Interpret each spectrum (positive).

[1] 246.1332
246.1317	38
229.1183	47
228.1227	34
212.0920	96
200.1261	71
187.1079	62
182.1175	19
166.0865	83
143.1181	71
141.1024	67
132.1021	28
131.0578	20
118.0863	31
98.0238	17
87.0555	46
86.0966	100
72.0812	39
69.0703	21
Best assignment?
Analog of aspartylleucine (CC(C)CC(NC(=O)C(N)CC(=O)O)C(=O)O); mass difference -0.9952, +CH -N. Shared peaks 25, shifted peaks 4. So [M+H]+ of C11H19NO5. Treat the relationship as a lead only. Elutes at 0.5 min.

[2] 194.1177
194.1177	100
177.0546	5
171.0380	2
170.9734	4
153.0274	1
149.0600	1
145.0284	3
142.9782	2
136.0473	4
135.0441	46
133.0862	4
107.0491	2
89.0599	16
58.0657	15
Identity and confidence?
The ion is C11H16NO2+. (p = 1.00). Elutes at 0.0 min.
Candidates for C11H16NO2 [M]+, with the chance of each: 0.15 (4-carboxyphenyl)methyl-trimethylazanium, C[N+](C)(C)Cc1ccc(C(=O)O)cc1; 0.85 other

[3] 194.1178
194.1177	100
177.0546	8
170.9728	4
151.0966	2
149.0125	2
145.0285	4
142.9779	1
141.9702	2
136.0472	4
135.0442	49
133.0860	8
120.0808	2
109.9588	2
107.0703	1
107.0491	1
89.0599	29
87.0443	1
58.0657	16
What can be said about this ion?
Fragments: 135.0442 C8H7O2+, 120.0808 C8H10N+, 58.0657 C3H8N+. The ion is C11H16NO2+. (p = 0.93). Elutes at 0.2 min.
Candidates for C11H16NO2 [M]+, with the chance of each: 0.10 (4-carboxyphenyl)methyl-trimethylazanium, C[N+](C)(C)Cc1ccc(C(=O)O)cc1; 0.90 other

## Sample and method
Organism: Mus musculus
MS platform: Q Exactive
Strain: C57BL/6N
Method: C18 UHPLC, Q Exactive, positive mode
Material: feces
Study: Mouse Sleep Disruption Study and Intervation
